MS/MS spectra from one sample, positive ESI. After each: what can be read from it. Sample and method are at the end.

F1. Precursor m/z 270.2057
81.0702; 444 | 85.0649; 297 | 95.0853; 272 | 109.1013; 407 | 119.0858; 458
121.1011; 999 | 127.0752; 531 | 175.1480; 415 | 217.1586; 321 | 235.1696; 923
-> Likely formula C15H24O3 ([M+NH4]+, ion C15H28NO3+). (p = 0.95). RT = 5.0 min.
Annotated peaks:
- m/z 81.0702 C6H9+ loss of C9H19NO3
- m/z 85.0649 C5H9O+ loss of C10H19NO2
- m/z 95.0853 C7H11+ loss of C8H17NO3
- m/z 109.1013 C8H13+ loss of C7H15NO3
- m/z 119.0858 C9H11+ loss of C6H17NO3
- m/z 121.1011 C9H13+ loss of C6H15NO3
- m/z 127.0752 C7H11O2+ loss of C8H17NO
- m/z 175.1480 C13H19+ loss of C2H9NO3
- m/z 217.1586 C15H21O+ loss of 2 H2O + NH3
- m/z 235.1696 C15H23O2+ loss of H2O + NH3

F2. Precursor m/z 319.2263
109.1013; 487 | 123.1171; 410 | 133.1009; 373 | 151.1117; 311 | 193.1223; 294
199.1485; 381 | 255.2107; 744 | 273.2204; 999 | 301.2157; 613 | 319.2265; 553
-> Composition C20H31O3+; not identified further. Class: Prenol lipids. (p = 1.00). RT = 5.0 min.
Annotated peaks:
- m/z 109.1013 C8H13+
- m/z 123.1171 C9H15+ loss of C11H16O3
- m/z 133.1009 C10H13+ loss of C10H18O3
- m/z 151.1117 C10H15O+ loss of C10H16O2
- m/z 193.1223 C12H17O2+ loss of C8H14O
- m/z 199.1485 C15H19+ loss of C5H12O3
- m/z 255.2107 C19H27+ loss of CH2O2 + H2O
- m/z 273.2204 C19H29O+ loss of CH2O2
- m/z 301.2157 C20H29O2+ loss of H2O
- m/z 319.2265 C20H31O3+ (precursor)

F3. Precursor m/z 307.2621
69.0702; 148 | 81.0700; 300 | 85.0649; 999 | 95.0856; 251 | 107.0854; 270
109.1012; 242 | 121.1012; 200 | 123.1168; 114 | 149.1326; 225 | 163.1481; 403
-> Composition C20H35O2+; not identified further. (p = 1.00). RT = 5.3 min.
Annotated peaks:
- m/z 69.0702 C5H9+
- m/z 81.0700 C6H9+
- m/z 85.0649 C5H9O+
- m/z 95.0856 C7H11+
- m/z 107.0854 C8H11+
- m/z 109.1012 C8H13+ loss of C12H22O2
- m/z 121.1012 C9H13+ loss of C11H22O2
- m/z 123.1168 C9H15+ loss of C11H20O2
- m/z 149.1326 C11H17+ loss of C9H18O2
- m/z 163.1481 C12H19+ loss of C8H16O2

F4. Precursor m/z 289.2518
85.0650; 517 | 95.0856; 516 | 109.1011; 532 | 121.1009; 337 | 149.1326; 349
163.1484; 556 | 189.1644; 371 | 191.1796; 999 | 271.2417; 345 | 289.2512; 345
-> Composition C20H33O+; not identified further. (p = 1.00). RT = 5.3 min.
Annotated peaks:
- m/z 85.0650 C5H9O+
- m/z 95.0856 C7H11+ loss of C13H22O
- m/z 109.1011 C8H13+ loss of C12H20O
- m/z 121.1009 C9H13+ loss of C11H20O
- m/z 149.1326 C11H17+ loss of C9H16O
- m/z 163.1484 C12H19+ loss of C8H14O
- m/z 189.1644 C14H21+ loss of C6H12O
- m/z 191.1796 C14H23+ loss of C6H10O
- m/z 271.2417 C20H31+ loss of H2O
- m/z 289.2512 C20H33O+ (precursor)

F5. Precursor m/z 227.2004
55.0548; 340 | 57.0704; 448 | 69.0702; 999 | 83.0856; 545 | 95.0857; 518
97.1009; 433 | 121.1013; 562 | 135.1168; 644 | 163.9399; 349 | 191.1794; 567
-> Likely formula C14H26O2 ([M+H]+, ion C14H27O2+). (p = 0.94). RT = 5.4 min.
Annotated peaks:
- m/z 55.0548 C4H7+ loss of C10H20O2
- m/z 57.0704 C4H9+ loss of C10H18O2
- m/z 69.0702 C5H9+ loss of C9H18O2
- m/z 83.0856 C6H11+ loss of C8H16O2
- m/z 95.0857 C7H11+ loss of C7H16O2
- m/z 97.1009 C7H13+ loss of C7H14O2
- m/z 121.1013 C9H13+ loss of C5H14O2
- m/z 191.1794 C14H23+ loss of 2 H2O

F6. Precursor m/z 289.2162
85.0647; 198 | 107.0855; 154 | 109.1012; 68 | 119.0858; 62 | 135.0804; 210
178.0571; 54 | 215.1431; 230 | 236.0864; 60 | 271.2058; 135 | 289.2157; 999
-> Tentative composition C19H29O2+. (p = 0.64). RT = 5.5 min.
Annotated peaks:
- m/z 85.0647 C5H9O+
- m/z 107.0855 C8H11+ loss of C11H18O2
- m/z 109.1012 C8H13+ loss of C11H16O2
- m/z 119.0858 C9H11+ loss of C10H18O2
- m/z 135.0804 C9H11O+ loss of C10H18O
- m/z 215.1431 C15H19O+ loss of C4H10O
- m/z 271.2058 C19H27O+ loss of H2O
- m/z 289.2157 C19H29O2+ (precursor)

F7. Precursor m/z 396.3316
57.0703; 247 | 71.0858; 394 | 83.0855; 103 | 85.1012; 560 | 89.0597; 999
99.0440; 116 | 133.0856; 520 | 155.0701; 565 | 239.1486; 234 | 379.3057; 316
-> Likely formula C20H42O6 ([M+NH4]+, ion C20H46NO6+). (p = 0.95). RT = 5.9 min.
Ranked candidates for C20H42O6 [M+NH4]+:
- 2-[2-[2-[2-(2-decoxyethoxy)ethoxy]ethoxy]ethoxy]ethanol, CCCCCCCCCCOCCOCCOCCOCCOCCO: 0.52
- CCCCC(C)CCCCOCCOCCOCCOCCOCCO: 0.06
- CCCCCCC(C)CCOCCOCCOCCOCCOCCO: 0.05
- CC(C)CCCCCCCOCCOCCOCCOCCOCCO: 0.04
- CCCCCC(C)CCCOCCOCCOCCOCCOCCO: 0.04
- other: 0.29
Annotated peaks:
- m/z 57.0703 C4H9+
- m/z 71.0858 C5H11+
- m/z 83.0855 C6H11+
- m/z 85.1012 C6H13+
- m/z 89.0597 C4H9O2+
- m/z 99.0440 C5H7O2+
- m/z 133.0856 C6H13O3+
- m/z 155.0701 C8H11O3+
- m/z 239.1486 C10H23O6+ loss of C10H23N
- m/z 379.3057 C20H43O6+ loss of NH3

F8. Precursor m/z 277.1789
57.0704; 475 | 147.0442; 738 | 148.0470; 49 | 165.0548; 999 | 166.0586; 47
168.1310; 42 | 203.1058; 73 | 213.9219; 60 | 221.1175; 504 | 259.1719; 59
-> Composition C17H25O3+; not identified further. Class: Cinnamic acids and derivatives. (p = 1.00). RT = 5.9 min.
Annotated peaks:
- m/z 57.0704 C4H9+
- m/z 147.0442 C9H7O2+ loss of C8H18O
- m/z 165.0548 C9H9O3+ loss of C8H16
- m/z 203.1058 C13H15O2+ loss of C4H10O
- m/z 221.1175 C13H17O3+ loss of C4H8

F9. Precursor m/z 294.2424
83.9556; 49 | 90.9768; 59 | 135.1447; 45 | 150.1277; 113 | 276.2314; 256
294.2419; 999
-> Composition C18H32NO2+; not identified further. (p = 0.98). RT = 6.7 min.
Ranked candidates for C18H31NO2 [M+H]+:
- 7'-multijuguinol, CCCCCC(O)CCCCCCc1ccc(O)c(C)n1: 0.08
- 8'-multijuguinol, CCCCC(O)CCCCCCCc1ccc(O)c(C)n1: 0.04
- other: 0.88
Annotated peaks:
- m/z 150.1277 C10H16N+ loss of C8H16O2
- m/z 276.2314 C18H30NO+ loss of H2O
- m/z 294.2419 C18H32NO2+ (precursor)

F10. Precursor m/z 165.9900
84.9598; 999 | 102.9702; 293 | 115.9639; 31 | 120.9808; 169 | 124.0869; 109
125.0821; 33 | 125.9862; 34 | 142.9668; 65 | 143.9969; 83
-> Unassigned. RT = 7.1 min

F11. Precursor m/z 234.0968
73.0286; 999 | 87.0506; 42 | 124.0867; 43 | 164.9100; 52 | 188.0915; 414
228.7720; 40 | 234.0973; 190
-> Composition C9H16NO6+; not identified further. (p = 0.99). RT = 11.7 min.
Ranked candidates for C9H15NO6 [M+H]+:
- 2-[bis(2-formyloxyethyl)amino]ethyl formate, O=COCCN(CCOC=O)CCOC=O: 0.42
- 3-[bis(2-formyloxyethyl)amino]propanoic acid, O=COCCN(CCOC=O)CCC(=O)O: 0.05
- 3-[bis(2-carboxyethyl)amino]propanoic acid, O=C(O)CCN(CCC(=O)O)CCC(=O)O: 0.04
- other: 0.49
Annotated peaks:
- m/z 73.0286 C3H5O2+ loss of C6H11NO4
- m/z 188.0915 C8H14NO4+ loss of CH2O2
- m/z 234.0973 C9H16NO6+ (precursor)

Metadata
Source: Homo sapiens
MS platform: Q Exactive
Preparation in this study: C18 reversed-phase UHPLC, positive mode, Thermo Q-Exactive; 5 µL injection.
Time: 19:00
Method: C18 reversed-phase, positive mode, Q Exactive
Dataset: SEED - - part 1 Jan 2018
Accession: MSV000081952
